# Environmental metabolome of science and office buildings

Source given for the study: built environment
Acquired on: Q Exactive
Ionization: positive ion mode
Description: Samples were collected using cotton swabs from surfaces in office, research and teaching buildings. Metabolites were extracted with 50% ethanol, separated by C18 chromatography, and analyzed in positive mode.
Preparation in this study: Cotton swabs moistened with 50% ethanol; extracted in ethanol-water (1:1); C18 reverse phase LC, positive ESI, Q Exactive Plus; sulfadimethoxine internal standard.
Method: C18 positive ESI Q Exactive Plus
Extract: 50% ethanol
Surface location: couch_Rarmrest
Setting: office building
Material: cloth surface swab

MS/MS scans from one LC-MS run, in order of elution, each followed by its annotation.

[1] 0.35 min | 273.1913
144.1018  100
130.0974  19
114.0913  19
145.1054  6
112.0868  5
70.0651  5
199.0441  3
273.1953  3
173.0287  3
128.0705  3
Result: Ion formula C12H25N4O3+; adduct and structure open. Class: Carboxylic acids and derivatives.
Peaks:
70.0651 C4H8N+
112.0868 C5H10N3+
114.0913 C6H12NO+
130.0974 C5H12N3O+
144.1018 C7H14NO2+

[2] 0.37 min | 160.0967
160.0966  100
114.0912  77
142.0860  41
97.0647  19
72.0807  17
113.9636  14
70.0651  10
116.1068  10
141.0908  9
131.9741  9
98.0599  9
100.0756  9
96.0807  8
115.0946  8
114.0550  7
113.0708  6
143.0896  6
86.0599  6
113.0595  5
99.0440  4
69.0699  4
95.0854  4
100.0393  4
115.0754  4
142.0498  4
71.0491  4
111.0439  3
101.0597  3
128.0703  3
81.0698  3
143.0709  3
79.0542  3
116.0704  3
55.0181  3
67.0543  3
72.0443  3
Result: Likely formula C7H13NO3 ([M+H]+, ion C7H14NO3+).
Chance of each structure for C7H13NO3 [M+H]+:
2-amino-3-methyl-5-oxohexanoic acid, CC(=O)CC(C)C(N)C(=O)O (0.16)
2-amino-7-oxoheptanoic acid, NC(CCCCC=O)C(=O)O (0.06)
none of these (0.78)
Peaks:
69.0699 C5H9+ (loss of C2H5NO3)
70.0651 C4H8N+ (loss of C3H6O3)
71.0491 C4H7O+ (loss of C3H7NO2)
72.0807 C4H10N+ (loss of C3H4O3)
86.0599 C4H8NO+ (loss of C3H6O2)
96.0807 C6H10N+ (loss of CH2O2 + H2O)
97.0647 C6H9O+ (loss of CH5NO2)
98.0599 C5H8NO+ (loss of C2H6O2)
99.0440 C5H7O2+ (loss of C2H7NO)
100.0393 C4H6NO2+ (loss of C3H8O)
100.0756 C5H10NO+ (loss of C2H4O2)
111.0439 C6H7O2+ (loss of CH7NO)
113.0595 C6H9O2+ (loss of CH5NO)
114.0550 C5H8NO2+ (loss of C2H6O)
114.0912 C6H12NO+ (loss of CH2O2)
115.0754 C6H11O2+ (loss of CH3NO)
116.1068 C6H14NO+ (loss of CO2)
142.0860 C7H12NO2+ (loss of H2O)
160.0966 C7H14NO3+ (precursor)

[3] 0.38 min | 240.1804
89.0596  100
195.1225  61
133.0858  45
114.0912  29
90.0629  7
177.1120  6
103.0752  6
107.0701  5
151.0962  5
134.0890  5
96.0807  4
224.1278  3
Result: Ion formula C10H26NO5+; adduct and structure open. Class: Organooxygen compounds.
Peaks:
89.0596 C4H9O2+
103.0752 C5H11O2+
107.0701 C4H11O3+
151.0962 C6H15O4+ (loss of C4H11NO)
177.1120 C8H17O4+ (loss of C2H9NO)
195.1225 C8H19O5+ (loss of C2H7N)

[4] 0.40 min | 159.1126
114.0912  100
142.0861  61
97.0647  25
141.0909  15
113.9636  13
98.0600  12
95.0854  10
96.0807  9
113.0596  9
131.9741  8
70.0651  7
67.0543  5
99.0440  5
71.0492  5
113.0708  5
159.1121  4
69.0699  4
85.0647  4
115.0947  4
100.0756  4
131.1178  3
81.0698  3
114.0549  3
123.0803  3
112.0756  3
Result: Ion formula C7H15N2O2+; adduct and structure open.
Peaks:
67.0543 C5H7+ (loss of C2H8N2O2)
69.0699 C5H9+ (loss of C2H6N2O2)
70.0651 C4H8N+ (loss of C3H7NO2)
71.0492 C4H7O+ (loss of C3H8N2O)
85.0647 C5H9O+ (loss of C2H6N2O)
96.0807 C6H10N+ (loss of CH5NO2)
97.0647 C6H9O+ (loss of CH6N2O)
98.0600 C5H8NO+ (loss of C2H7NO)
99.0440 C5H7O2+ (loss of C2H8N2)
113.0596 C6H9O2+ (loss of CH6N2)
113.0708 C5H9N2O+ (loss of C2H6O)
114.0912 C6H12NO+ (loss of CH3NO)
142.0861 C7H12NO2+ (loss of NH3)
159.1121 C7H15N2O2+ (precursor)

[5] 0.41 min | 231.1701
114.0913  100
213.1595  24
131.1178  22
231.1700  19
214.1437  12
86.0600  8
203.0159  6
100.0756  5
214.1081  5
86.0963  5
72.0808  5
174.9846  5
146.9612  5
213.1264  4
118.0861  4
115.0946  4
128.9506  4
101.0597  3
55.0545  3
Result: Ion formula C11H23N2O3+; adduct and structure open.
Chance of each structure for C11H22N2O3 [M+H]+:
6-(5-hydroxypentanoylamino)hexanamide, NC(=O)CCCCCNC(=O)CCCCO (0.24)
none of these (0.76)
Peaks:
72.0808 C4H10N+
86.0600 C4H8NO+
86.0963 C5H12N+
100.0756 C5H10NO+
114.0913 C6H12NO+
118.0861 C5H12NO2+
131.1178 C6H15N2O+
213.1595 C11H21N2O2+ (loss of H2O)
214.1437 C11H20NO3+ (loss of NH3)
231.1700 C11H23N2O3+ (precursor)

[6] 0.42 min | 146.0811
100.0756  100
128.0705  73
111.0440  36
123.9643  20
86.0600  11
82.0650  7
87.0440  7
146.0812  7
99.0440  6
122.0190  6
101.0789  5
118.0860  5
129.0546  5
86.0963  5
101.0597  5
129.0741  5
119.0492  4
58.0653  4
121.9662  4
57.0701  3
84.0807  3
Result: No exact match. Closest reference: adipic acid, O=C(O)CCCCC(=O)O ([M+H]+ 147.0652), shifted by -0.9840 (+HN -O). Likely C6H11NO3, observed as [M+H]+. The link is tentative.
Peaks:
58.0653 C3H8N+ (loss of C3H4O3)
82.0650 C5H8N+ (loss of CH2O2 + H2O)
86.0600 C4H8NO+ (loss of C2H4O2)
100.0756 C5H10NO+ (loss of CH2O2)
101.0597 C5H9O2+ (loss of CH3NO)
111.0440 C6H7O2+ (loss of H2O + NH3)
128.0705 C6H10NO2+ (loss of H2O)
129.0546 C6H9O3+ (loss of NH3)
146.0812 C6H12NO3+ (precursor)

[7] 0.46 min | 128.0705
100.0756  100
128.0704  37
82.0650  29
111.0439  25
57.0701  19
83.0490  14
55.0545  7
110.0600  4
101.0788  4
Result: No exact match. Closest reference: 5-aminolevulinic acid, NCC(=O)CCC(=O)O ([M+H-H2O]+ 114.0550), shifted by +14.0157 (+CH2). That gives C6H10NO2+. The link is tentative. Possibly an in-source product of 6.
Peaks:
82.0650 C5H8N+ (loss of CH2O2)
83.0490 C5H7O+ (loss of CH3NO)
100.0756 C5H10NO+ (loss of CO)
110.0600 C6H8NO+ (loss of H2O)
111.0439 C6H7O2+ (loss of NH3)
128.0704 C6H10NO2+ (precursor)

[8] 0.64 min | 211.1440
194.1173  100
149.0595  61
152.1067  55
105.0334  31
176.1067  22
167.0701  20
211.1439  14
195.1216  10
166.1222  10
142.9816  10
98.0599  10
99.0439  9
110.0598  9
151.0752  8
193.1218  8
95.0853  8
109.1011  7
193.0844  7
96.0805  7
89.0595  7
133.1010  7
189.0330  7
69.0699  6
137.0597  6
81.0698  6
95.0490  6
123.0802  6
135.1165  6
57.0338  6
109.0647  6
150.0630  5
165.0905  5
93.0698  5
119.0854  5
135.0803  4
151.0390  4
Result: Ion formula C11H19N2O2+; adduct and structure open.
Peaks:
57.0338 C3H5O+
69.0699 C5H9+
81.0698 C6H9+
93.0698 C7H9+
95.0490 C6H7O+
95.0853 C7H11+
96.0805 C6H10N+
98.0599 C5H8NO+
99.0439 C5H7O2+
105.0334 C7H5O+
109.0647 C7H9O+
109.1011 C8H13+
110.0598 C6H8NO+
119.0854 C9H11+ (loss of C2H8N2O2)
123.0802 C8H11O+ (loss of C3H8N2O)
133.1010 C10H13+ (loss of CH6N2O2)
135.0803 C9H11O+ (loss of C2H8N2O)
135.1165 C10H15+ (loss of CH4N2O2)
137.0597 C8H9O2+ (loss of C3H10N2)
151.0752 C9H11O2+ (loss of C2H8N2)
152.1067 C9H14NO+ (loss of C2H5NO)
165.0905 C10H13O2+ (loss of CH6N2)
166.1222 C10H16NO+ (loss of CH3NO)
176.1067 C11H14NO+ (loss of H2O + NH3)
194.1173 C11H16NO2+ (loss of NH3)
211.1439 C11H19N2O2+ (precursor)

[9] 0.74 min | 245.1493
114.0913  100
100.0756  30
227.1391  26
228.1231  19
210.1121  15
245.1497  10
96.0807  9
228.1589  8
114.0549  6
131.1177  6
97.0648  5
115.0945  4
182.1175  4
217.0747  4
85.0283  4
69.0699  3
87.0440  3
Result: Likely formula C11H20N2O4 ([M+H]+, ion C11H21N2O4+).
Peaks:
96.0807 C6H10N+
97.0648 C6H9O+
100.0756 C5H10NO+
114.0549 C5H8NO2+
114.0913 C6H12NO+
131.1177 C6H15N2O+
182.1175 C10H16NO2+ (loss of CH5NO2)
210.1121 C11H16NO3+ (loss of H2O + NH3)
227.1391 C11H19N2O3+ (loss of H2O)
228.1231 C11H18NO4+ (loss of NH3)
245.1497 C11H21N2O4+ (precursor)

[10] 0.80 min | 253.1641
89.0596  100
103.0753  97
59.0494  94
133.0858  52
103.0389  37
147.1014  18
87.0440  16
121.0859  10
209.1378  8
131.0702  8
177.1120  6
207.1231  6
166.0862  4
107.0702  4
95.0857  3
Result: C11H24O6, [M+H]+: 2,5,8,11,14-Pentaoxahexadecan-16-ol or an isomer (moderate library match). COCCOCCOCCOCCOCCO.
Peaks:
59.0494 C3H7O+
87.0440 C4H7O2+
89.0596 C4H9O2+
103.0753 C5H11O2+
133.0858 C6H13O3+
147.1014 C7H15O3+
177.1120 C8H17O4+ (loss of C3H8O2)

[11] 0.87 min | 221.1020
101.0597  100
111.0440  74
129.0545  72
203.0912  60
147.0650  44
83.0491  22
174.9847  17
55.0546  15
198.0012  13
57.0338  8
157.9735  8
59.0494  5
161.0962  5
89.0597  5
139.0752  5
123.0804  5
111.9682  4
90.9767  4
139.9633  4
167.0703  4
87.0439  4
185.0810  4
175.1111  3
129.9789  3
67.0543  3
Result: Ion formula C9H17O6+; adduct and structure open.
Peaks:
55.0546 C4H7+
57.0338 C3H5O+
59.0494 C3H7O+
83.0491 C5H7O+
89.0597 C4H9O2+
101.0597 C5H9O2+
111.0440 C6H7O2+
123.0804 C8H11O+ (loss of CH6O5)
129.0545 C6H9O3+ (loss of C3H8O3)
139.0752 C8H11O2+ (loss of CH6O4)
147.0650 C6H11O4+ (loss of C3H6O2)
167.0703 C9H11O3+ (loss of 3 H2O)
203.0912 C9H15O5+ (loss of H2O)

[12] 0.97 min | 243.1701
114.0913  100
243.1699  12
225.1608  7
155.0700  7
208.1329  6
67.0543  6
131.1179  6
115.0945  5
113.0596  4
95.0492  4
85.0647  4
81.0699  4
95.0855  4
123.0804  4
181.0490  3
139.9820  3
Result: Ion formula C12H23N2O3+; adduct and structure open.
Peaks:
67.0543 C5H7+
85.0647 C5H9O+
95.0492 C6H7O+
113.0596 C6H9O2+
114.0913 C6H12NO+
131.1179 C6H15N2O+
155.0700 C8H11O3+ (loss of C4H12N2)
208.1329 C12H18NO2+ (loss of H2O + NH3)
243.1699 C12H23N2O3+ (precursor)

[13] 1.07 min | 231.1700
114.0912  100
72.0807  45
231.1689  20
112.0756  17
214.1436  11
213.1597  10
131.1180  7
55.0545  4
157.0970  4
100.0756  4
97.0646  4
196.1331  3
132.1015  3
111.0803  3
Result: Ion formula C11H23N2O3+; adduct and structure open.
Peaks:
55.0545 C4H7+
72.0807 C4H10N+
100.0756 C5H10NO+
112.0756 C6H10NO+
114.0912 C6H12NO+
131.1180 C6H15N2O+
157.0970 C7H13N2O2+ (loss of C4H10O)
213.1597 C11H21N2O2+ (loss of H2O)
214.1436 C11H20NO3+ (loss of NH3)
231.1689 C11H23N2O3+ (precursor)

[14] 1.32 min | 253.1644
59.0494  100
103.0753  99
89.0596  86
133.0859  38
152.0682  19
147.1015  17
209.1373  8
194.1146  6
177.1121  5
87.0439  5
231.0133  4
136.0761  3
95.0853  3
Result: C11H24O6, [M+H]+: 2,5,8,11,14-Pentaoxahexadecan-16-ol or an isomer (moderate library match). COCCOCCOCCOCCOCCO.
Peaks:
59.0494 C3H7O+
87.0439 C4H7O2+
89.0596 C4H9O2+
103.0753 C5H11O2+
133.0859 C6H13O3+
147.1015 C7H15O3+
177.1121 C8H17O4+ (loss of C3H8O2)

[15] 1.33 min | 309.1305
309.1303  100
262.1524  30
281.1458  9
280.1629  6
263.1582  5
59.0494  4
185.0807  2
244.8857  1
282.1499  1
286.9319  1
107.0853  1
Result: Not annotated.

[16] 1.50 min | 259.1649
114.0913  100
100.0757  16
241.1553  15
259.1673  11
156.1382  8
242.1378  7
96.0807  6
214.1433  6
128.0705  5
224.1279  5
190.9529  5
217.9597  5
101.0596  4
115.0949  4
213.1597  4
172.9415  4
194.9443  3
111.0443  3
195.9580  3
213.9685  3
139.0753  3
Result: Ion formula C12H23N2O4+; adduct and structure open.
Peaks:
96.0807 C6H10N+
100.0757 C5H10NO+
101.0596 C5H9O2+
114.0913 C6H12NO+
128.0705 C6H10NO2+
156.1382 C9H18NO+
214.1433 C11H20NO3+ (loss of CH3NO)
224.1279 C12H18NO3+ (loss of H2O + NH3)
241.1553 C12H21N2O3+ (loss of H2O)
242.1378 C12H20NO4+ (loss of NH3)
259.1673 C12H23N2O4+ (precursor)

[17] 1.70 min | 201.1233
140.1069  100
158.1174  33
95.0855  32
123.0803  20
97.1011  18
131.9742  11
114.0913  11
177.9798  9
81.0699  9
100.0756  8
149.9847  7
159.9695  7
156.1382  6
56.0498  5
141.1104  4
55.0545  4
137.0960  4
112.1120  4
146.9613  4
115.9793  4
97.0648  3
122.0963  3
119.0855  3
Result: Ion formula C9H17N2O3+; adduct and structure open.
Peaks:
55.0545 C4H7+
56.0498 C3H6N+
81.0699 C6H9+
95.0855 C7H11+
97.1011 C7H13+
100.0756 C5H10NO+
112.1120 C7H14N+ (loss of C2H3NO3)
114.0913 C6H12NO+ (loss of C3H5NO2)
123.0803 C8H11O+ (loss of CH6N2O2)
140.1069 C8H14NO+ (loss of CH3NO2)
158.1174 C8H16NO2+ (loss of HNCO)

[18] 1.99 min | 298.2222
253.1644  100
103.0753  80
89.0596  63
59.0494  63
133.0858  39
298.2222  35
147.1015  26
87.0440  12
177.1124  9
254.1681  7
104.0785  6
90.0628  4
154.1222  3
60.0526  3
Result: Likely formula C13H28O6 ([M+NH4]+, ion C13H32NO6+).
Peaks:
59.0494 C3H7O+
87.0440 C4H7O2+
89.0596 C4H9O2+
103.0753 C5H11O2+
133.0858 C6H13O3+
147.1015 C7H15O3+
253.1644 C11H25O6+ (loss of C2H7N)
298.2222 C13H32NO6+ (precursor)
